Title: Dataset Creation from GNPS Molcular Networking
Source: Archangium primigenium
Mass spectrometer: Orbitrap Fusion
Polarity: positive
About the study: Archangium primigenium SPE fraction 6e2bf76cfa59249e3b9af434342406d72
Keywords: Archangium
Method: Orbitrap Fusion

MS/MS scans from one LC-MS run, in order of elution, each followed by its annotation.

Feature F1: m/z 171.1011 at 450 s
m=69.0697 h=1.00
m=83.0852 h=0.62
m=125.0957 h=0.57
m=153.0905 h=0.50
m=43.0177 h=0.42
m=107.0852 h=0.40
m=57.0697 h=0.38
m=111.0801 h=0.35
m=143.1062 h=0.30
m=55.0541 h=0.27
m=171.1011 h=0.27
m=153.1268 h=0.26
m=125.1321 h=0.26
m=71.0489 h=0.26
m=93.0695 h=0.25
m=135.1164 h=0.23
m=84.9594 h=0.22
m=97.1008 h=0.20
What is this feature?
Composition C9H15O3+; not identified further.
Assigned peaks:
  43.0177 C2H3O+
  55.0541 C4H7+
  57.0697 C4H9+
  69.0697 C5H9+
  71.0489 C4H7O+
  83.0852 C6H11+
  93.0695 C7H9+
  97.1008 C7H13+
  107.0852 C8H11+
  111.0801 C7H11O+
  125.0957 C8H13O+
  143.1062 C8H15O2+
  153.0905 C9H13O2+
  171.1011 precursor

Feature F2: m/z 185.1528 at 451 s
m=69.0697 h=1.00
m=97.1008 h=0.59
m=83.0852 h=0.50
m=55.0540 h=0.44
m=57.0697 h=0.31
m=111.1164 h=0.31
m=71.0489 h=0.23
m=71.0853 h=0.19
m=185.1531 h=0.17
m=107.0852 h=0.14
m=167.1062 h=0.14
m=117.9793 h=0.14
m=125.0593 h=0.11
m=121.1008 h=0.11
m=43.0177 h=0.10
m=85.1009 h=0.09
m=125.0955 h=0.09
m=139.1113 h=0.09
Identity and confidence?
C11H21O2+; most likely C11H20O2 as [M+H]+. No structure assigned.
Assigned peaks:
  43.0177 C2H3O+
  55.0540 C4H7+
  57.0697 C4H9+
  69.0697 C5H9+
  71.0489 C4H7O+
  71.0853 C5H11+
  83.0852 C6H11+
  85.1009 C6H13+
  97.1008 C7H13+
  107.0852 C8H11+
  111.1164 C8H15+
  121.1008 C9H13+
  125.0955 C8H13O+
  139.1113 C9H15O+
  185.1531 precursor

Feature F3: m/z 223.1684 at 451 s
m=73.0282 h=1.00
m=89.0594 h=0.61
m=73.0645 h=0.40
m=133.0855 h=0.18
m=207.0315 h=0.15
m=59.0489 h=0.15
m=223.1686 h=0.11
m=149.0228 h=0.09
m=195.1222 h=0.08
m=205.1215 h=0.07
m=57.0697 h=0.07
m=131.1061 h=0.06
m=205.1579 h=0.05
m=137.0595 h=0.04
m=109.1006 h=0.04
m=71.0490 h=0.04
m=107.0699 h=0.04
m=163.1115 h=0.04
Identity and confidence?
C14H23O2+; most likely C14H22O2 as [M+H]+. No structure assigned.
Assigned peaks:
  57.0697 C4H9+
  59.0489 C3H7O+
  73.0282 C3H5O2+
  73.0645 C4H9O+
  109.1006 C8H13+
  131.1061 C7H15O2+
  137.0595 C8H9O2+
  205.1579 C14H21O+
  223.1686 precursor

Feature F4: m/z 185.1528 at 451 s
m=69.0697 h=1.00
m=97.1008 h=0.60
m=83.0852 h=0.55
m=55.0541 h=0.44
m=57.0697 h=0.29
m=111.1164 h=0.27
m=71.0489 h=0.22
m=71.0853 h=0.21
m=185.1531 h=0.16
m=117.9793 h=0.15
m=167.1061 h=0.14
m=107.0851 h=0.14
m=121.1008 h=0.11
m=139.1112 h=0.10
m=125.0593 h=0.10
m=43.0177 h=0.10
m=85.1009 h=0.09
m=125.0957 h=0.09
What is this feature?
C11H21O2+; most likely C11H20O2 as [M+H]+. No structure assigned.
Assigned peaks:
  43.0177 C2H3O+
  55.0541 C4H7+
  57.0697 C4H9+
  69.0697 C5H9+
  71.0489 C4H7O+
  71.0853 C5H11+
  83.0852 C6H11+
  85.1009 C6H13+
  97.1008 C7H13+
  107.0851 C8H11+
  111.1164 C8H15+
  121.1008 C9H13+
  125.0957 C8H13O+
  139.1112 C9H15O+
  185.1531 precursor

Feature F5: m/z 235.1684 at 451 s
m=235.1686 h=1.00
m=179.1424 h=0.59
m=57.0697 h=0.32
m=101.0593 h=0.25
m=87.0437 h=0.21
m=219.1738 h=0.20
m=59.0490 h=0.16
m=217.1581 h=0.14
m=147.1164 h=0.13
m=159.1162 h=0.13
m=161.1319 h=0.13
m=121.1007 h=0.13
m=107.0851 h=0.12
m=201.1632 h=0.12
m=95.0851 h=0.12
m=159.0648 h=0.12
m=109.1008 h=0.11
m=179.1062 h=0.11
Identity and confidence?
Composition C15H23O2+; not identified further.
Assigned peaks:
  57.0697 C4H9+
  59.0490 C3H7O+
  87.0437 C4H7O2+
  95.0851 C7H11+
  101.0593 C5H9O2+
  107.0851 C8H11+
  109.1008 C8H13+
  121.1007 C9H13+
  147.1164 C11H15+
  159.1162 C12H15+
  161.1319 C12H17+
  179.1062 C11H15O2+
  179.1424 C12H19O+
  217.1581 C15H21O+
  235.1686 precursor

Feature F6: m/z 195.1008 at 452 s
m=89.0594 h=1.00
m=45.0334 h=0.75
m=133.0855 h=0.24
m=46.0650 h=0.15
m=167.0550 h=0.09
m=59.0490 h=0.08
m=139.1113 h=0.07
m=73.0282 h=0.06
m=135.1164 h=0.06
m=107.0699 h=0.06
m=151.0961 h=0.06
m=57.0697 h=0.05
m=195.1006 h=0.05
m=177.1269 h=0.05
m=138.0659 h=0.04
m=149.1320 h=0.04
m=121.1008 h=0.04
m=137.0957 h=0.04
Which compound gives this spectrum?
Composition C11H15O3+; not identified further.
Assigned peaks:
  45.0334 C2H5O+
  57.0697 C4H9+
  59.0490 C3H7O+
  73.0282 C3H5O2+
  107.0699 C4H11O3+
  139.1113 C9H15O+
  195.1006 precursor

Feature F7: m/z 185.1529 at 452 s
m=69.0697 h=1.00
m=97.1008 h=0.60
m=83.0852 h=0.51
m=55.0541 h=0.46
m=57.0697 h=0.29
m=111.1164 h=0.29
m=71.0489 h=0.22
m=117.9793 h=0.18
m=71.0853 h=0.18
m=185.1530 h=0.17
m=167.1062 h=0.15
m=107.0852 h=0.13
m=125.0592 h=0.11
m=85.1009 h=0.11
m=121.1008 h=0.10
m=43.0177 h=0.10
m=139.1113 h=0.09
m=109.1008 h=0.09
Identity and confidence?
C11H21O2+; most likely C11H20O2 as [M+H]+. No structure assigned.
Assigned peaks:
  43.0177 C2H3O+
  55.0541 C4H7+
  57.0697 C4H9+
  69.0697 C5H9+
  71.0489 C4H7O+
  71.0853 C5H11+
  83.0852 C6H11+
  85.1009 C6H13+
  97.1008 C7H13+
  107.0852 C8H11+
  109.1008 C8H13+
  111.1164 C8H15+
  121.1008 C9H13+
  139.1113 C9H15O+
  185.1530 precursor

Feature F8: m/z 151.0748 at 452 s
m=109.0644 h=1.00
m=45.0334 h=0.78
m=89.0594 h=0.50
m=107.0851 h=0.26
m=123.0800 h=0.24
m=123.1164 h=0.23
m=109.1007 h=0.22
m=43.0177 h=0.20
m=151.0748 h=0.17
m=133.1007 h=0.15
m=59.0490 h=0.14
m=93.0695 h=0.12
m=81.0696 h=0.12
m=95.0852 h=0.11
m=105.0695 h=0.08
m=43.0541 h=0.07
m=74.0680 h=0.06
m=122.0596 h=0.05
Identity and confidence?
Composition C9H11O2+; not identified further.
Assigned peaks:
  43.0177 C2H3O+
  43.0541 C3H7+
  45.0334 C2H5O+
  59.0490 C3H7O+
  81.0696 C6H9+
  93.0695 C7H9+
  95.0852 C7H11+
  105.0695 C8H9+
  107.0851 C8H11+
  109.0644 C7H9O+
  123.0800 C8H11O+
  151.0748 precursor

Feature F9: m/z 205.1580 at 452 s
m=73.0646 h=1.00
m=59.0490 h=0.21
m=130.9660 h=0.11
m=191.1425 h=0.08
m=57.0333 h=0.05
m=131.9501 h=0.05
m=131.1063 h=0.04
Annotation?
Composition C14H21O+; not identified further. This ion alone may not settle the call.
Assigned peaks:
  57.0333 C3H5O+
  59.0490 C3H7O+
  73.0646 C4H9O+
  191.1425 C13H19O+

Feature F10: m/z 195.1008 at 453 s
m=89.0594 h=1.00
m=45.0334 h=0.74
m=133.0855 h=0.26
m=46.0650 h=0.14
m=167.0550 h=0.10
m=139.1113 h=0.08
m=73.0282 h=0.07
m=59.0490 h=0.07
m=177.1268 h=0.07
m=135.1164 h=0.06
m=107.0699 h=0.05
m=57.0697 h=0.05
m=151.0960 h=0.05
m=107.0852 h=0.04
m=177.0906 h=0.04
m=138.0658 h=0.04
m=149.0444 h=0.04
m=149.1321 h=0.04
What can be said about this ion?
Composition C11H15O3+; not identified further.
Assigned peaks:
  45.0334 C2H5O+
  57.0697 C4H9+
  59.0490 C3H7O+
  73.0282 C3H5O2+
  107.0699 C4H11O3+
  107.0852 C8H11+
  139.1113 C9H15O+
  177.0906 C11H13O2+

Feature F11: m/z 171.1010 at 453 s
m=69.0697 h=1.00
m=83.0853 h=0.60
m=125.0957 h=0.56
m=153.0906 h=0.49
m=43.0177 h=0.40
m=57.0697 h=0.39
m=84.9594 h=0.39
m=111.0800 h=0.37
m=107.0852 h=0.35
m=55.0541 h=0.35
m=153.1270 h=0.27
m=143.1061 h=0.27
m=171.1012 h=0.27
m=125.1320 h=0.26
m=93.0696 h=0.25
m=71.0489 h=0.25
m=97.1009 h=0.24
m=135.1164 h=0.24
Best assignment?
C9H15O3+; most likely C9H14O3 as [M+H]+. No structure assigned.
Assigned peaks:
  43.0177 C2H3O+
  55.0541 C4H7+
  57.0697 C4H9+
  69.0697 C5H9+
  71.0489 C4H7O+
  83.0853 C6H11+
  93.0696 C7H9+
  97.1009 C7H13+
  107.0852 C8H11+
  111.0800 C7H11O+
  125.0957 C8H13O+
  143.1061 C8H15O2+
  153.0906 C9H13O2+
  171.1012 precursor

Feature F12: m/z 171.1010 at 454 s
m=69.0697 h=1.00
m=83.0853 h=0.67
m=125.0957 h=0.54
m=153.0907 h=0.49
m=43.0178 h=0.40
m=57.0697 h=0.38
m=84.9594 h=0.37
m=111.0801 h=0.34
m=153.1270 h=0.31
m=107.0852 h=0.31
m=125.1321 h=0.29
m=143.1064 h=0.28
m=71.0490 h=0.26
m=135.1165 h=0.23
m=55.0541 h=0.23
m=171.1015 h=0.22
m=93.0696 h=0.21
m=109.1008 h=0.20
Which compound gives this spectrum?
Composition C9H15O3+; not identified further.
Assigned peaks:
  43.0178 C2H3O+
  55.0541 C4H7+
  57.0697 C4H9+
  69.0697 C5H9+
  71.0490 C4H7O+
  83.0853 C6H11+
  93.0696 C7H9+
  107.0852 C8H11+
  109.1008 C8H13+
  111.0801 C7H11O+
  125.0957 C8H13O+
  143.1064 C8H15O2+
  153.0907 C9H13O2+
  171.1015 precursor

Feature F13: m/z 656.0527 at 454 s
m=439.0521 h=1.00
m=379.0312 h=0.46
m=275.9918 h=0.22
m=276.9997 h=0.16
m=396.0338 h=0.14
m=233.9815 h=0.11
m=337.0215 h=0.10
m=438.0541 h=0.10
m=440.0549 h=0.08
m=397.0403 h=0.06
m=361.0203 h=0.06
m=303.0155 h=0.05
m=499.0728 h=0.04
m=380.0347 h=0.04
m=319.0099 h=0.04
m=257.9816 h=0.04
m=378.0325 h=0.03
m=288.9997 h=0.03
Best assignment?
Not annotated.

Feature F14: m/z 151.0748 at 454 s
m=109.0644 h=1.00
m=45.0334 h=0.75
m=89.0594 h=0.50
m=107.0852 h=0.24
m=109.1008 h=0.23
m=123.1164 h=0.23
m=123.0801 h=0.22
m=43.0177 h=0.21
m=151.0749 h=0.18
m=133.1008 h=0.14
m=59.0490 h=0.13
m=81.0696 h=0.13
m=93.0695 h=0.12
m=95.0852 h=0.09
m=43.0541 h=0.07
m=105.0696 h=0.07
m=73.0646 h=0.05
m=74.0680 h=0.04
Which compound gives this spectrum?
Composition C9H11O2+; not identified further.
Assigned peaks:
  43.0177 C2H3O+
  43.0541 C3H7+
  45.0334 C2H5O+
  59.0490 C3H7O+
  81.0696 C6H9+
  93.0695 C7H9+
  95.0852 C7H11+
  105.0696 C8H9+
  107.0852 C8H11+
  109.0644 C7H9O+
  123.0801 C8H11O+
  151.0749 precursor

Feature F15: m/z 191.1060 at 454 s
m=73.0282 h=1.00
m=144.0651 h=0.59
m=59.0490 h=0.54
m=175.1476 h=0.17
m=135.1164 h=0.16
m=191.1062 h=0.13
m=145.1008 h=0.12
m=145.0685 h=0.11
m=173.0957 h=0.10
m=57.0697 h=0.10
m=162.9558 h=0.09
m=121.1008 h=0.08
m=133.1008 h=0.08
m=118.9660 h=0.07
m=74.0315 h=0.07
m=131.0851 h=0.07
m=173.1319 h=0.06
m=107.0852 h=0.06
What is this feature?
Composition C12H15O2+; not identified further.
Assigned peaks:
  57.0697 C4H9+
  59.0490 C3H7O+
  73.0282 C3H5O2+
  107.0852 C8H11+
  121.1008 C9H13+
  131.0851 C10H11+
  133.1008 C10H13+
  135.1164 C10H15+
  145.1008 C11H13+
  173.0957 C12H13O+
  191.1062 precursor

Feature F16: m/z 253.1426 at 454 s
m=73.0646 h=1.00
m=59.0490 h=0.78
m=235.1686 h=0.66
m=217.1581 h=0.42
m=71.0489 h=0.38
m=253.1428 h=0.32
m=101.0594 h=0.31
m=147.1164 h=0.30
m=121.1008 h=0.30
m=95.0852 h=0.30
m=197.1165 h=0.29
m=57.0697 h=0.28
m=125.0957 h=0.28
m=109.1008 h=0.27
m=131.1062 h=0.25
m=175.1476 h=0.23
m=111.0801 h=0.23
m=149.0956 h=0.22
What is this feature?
C14H21O4+; most likely C14H20O4 as [M+H]+. No structure assigned.
Assigned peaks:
  57.0697 C4H9+
  59.0490 C3H7O+
  71.0489 C4H7O+
  73.0646 C4H9O+
  95.0852 C7H11+
  101.0594 C5H9O2+
  109.1008 C8H13+
  111.0801 C7H11O+
  121.1008 C9H13+
  125.0957 C8H13O+
  131.1062 C7H15O2+
  147.1164 C11H15+
  149.0956 C10H13O+
  175.1476 C13H19+
  197.1165 C11H17O3+
  253.1428 precursor

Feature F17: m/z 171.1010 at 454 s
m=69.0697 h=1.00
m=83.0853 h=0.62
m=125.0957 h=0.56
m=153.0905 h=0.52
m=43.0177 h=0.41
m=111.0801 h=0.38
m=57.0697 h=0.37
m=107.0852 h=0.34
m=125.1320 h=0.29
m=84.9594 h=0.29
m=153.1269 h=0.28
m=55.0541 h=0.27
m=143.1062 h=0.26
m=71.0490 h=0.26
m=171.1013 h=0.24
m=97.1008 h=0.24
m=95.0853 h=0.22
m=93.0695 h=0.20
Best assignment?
Composition C9H15O3+; not identified further.
Assigned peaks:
  43.0177 C2H3O+
  55.0541 C4H7+
  57.0697 C4H9+
  69.0697 C5H9+
  71.0490 C4H7O+
  83.0853 C6H11+
  93.0695 C7H9+
  95.0853 C7H11+
  97.1008 C7H13+
  107.0852 C8H11+
  111.0801 C7H11O+
  125.0957 C8H13O+
  143.1062 C8H15O2+
  153.0905 C9H13O2+
  171.1013 precursor

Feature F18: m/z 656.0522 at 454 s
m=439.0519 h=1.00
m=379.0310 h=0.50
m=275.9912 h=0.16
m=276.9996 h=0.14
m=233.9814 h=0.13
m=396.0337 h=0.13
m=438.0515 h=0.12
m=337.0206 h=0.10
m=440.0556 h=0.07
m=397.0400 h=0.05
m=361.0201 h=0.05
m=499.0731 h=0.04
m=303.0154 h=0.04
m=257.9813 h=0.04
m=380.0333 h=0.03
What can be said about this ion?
Not annotated.

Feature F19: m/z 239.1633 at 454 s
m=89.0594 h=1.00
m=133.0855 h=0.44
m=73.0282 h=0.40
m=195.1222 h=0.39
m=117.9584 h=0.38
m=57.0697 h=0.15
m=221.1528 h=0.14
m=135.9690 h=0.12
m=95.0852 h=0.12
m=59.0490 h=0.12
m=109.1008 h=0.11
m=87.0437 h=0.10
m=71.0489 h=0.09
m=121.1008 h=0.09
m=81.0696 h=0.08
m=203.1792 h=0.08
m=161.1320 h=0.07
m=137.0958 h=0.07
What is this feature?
Composition C14H23O3+; not identified further.
Assigned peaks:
  57.0697 C4H9+
  59.0490 C3H7O+
  71.0489 C4H7O+
  73.0282 C3H5O2+
  81.0696 C6H9+
  87.0437 C4H7O2+
  95.0852 C7H11+
  109.1008 C8H13+
  121.1008 C9H13+
  137.0958 C9H13O+
  161.1320 C12H17+
  221.1528 C14H21O2+

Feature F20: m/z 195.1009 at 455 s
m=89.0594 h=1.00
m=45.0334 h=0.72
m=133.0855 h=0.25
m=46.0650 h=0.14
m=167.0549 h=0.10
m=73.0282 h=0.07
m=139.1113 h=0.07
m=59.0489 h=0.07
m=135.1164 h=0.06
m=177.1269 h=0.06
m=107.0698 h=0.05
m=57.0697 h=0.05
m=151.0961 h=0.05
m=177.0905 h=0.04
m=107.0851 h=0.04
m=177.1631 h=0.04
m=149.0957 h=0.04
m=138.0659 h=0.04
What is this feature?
Composition C11H15O3+; not identified further.
Assigned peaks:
  45.0334 C2H5O+
  57.0697 C4H9+
  59.0489 C3H7O+
  73.0282 C3H5O2+
  107.0698 C4H11O3+
  107.0851 C8H11+
  139.1113 C9H15O+
  177.0905 C11H13O2+

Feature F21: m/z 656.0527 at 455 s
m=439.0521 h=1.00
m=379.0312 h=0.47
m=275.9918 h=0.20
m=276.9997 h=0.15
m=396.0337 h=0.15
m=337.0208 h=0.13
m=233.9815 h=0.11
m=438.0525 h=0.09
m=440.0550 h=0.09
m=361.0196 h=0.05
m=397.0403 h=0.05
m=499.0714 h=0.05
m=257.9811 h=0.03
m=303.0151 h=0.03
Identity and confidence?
Not annotated.

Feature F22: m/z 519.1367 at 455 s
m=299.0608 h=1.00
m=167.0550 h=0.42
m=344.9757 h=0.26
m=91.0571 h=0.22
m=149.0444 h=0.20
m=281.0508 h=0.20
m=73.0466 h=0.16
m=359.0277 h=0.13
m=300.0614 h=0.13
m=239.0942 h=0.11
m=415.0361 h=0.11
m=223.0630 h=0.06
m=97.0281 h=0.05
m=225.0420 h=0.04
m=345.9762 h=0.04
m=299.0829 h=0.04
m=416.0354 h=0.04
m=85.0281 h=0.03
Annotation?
Unassigned.

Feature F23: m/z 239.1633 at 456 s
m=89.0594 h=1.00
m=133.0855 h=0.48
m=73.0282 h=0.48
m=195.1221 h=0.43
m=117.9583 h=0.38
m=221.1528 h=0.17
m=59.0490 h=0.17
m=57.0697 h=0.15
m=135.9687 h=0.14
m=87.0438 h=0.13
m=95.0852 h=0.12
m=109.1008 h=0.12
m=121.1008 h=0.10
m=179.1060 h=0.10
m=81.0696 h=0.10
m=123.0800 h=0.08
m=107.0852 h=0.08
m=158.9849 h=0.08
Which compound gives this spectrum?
C14H23O3+; most likely C14H22O3 as [M+H]+. No structure assigned.
Assigned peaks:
  57.0697 C4H9+
  59.0490 C3H7O+
  73.0282 C3H5O2+
  81.0696 C6H9+
  87.0438 C4H7O2+
  95.0852 C7H11+
  107.0852 C8H11+
  109.1008 C8H13+
  121.1008 C9H13+
  123.0800 C8H11O+
  179.1060 C11H15O2+
  221.1528 C14H21O2+

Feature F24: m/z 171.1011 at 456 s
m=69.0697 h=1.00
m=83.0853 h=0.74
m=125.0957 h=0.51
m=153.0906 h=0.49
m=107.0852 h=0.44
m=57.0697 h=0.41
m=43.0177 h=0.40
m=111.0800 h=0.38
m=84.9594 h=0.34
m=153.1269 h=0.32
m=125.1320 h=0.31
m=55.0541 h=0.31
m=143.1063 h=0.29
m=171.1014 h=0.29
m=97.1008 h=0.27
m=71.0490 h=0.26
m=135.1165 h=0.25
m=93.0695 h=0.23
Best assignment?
Composition C9H15O3+; not identified further.
Assigned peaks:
  43.0177 C2H3O+
  55.0541 C4H7+
  57.0697 C4H9+
  69.0697 C5H9+
  71.0490 C4H7O+
  83.0853 C6H11+
  93.0695 C7H9+
  97.1008 C7H13+
  107.0852 C8H11+
  111.0800 C7H11O+
  125.0957 C8H13O+
  143.1063 C8H15O2+
  153.0906 C9H13O2+
  171.1014 precursor

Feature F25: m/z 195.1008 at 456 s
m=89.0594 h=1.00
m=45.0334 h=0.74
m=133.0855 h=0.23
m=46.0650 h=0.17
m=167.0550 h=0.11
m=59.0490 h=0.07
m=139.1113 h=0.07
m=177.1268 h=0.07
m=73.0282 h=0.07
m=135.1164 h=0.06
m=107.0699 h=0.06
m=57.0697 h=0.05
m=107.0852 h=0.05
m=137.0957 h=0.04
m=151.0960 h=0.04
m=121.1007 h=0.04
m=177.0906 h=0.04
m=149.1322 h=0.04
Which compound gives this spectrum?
Composition C11H15O3+; not identified further.
Assigned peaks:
  45.0334 C2H5O+
  57.0697 C4H9+
  59.0490 C3H7O+
  73.0282 C3H5O2+
  107.0699 C4H11O3+
  107.0852 C8H11+
  121.1007 C9H13+
  137.0957 C9H13O+
  139.1113 C9H15O+
  177.0906 C11H13O2+

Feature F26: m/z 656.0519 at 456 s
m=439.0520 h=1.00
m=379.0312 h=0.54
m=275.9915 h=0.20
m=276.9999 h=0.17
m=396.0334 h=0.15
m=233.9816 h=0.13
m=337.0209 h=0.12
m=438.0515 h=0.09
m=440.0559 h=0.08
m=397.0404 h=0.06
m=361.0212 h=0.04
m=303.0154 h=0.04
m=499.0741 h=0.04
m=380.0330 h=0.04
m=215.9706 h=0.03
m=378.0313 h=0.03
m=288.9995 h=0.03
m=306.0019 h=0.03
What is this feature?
No confident match or formula.

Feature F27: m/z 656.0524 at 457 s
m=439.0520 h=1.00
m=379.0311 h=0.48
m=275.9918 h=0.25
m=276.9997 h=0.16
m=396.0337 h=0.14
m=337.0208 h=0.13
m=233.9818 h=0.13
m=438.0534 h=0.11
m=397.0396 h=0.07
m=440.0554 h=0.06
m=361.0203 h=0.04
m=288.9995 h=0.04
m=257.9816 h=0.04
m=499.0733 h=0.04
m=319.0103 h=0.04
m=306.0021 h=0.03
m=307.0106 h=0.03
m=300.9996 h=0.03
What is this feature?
No annotation.

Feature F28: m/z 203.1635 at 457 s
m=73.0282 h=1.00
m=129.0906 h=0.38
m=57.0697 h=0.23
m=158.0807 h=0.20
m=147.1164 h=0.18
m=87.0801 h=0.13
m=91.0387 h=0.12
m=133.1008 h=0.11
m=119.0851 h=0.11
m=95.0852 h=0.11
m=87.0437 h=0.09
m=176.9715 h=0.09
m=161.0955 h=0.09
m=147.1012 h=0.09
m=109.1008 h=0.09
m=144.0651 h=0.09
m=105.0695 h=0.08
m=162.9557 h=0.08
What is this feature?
C11H23O3+; most likely C11H22O3 as [M+H]+. No structure assigned.
Assigned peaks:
  57.0697 C4H9+
  73.0282 C3H5O2+
  87.0437 C4H7O2+
  87.0801 C5H11O+
  91.0387 C3H7O3+
  95.0852 C7H11+
  105.0695 C8H9+
  109.1008 C8H13+
  119.0851 C9H11+
  129.0906 C7H13O2+
  133.1008 C10H13+
  147.1012 C7H15O3+

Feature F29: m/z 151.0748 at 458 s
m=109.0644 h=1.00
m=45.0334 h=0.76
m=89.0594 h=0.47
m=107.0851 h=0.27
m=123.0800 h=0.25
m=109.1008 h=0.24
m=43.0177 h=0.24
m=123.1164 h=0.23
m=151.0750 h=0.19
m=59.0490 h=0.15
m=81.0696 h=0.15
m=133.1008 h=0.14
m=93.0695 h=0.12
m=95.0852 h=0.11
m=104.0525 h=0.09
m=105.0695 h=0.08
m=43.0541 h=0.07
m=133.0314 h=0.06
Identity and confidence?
Composition C9H11O2+; not identified further.
Assigned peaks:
  43.0177 C2H3O+
  43.0541 C3H7+
  45.0334 C2H5O+
  59.0490 C3H7O+
  81.0696 C6H9+
  93.0695 C7H9+
  95.0852 C7H11+
  105.0695 C8H9+
  107.0851 C8H11+
  109.0644 C7H9O+
  123.0800 C8H11O+
  151.0750 precursor
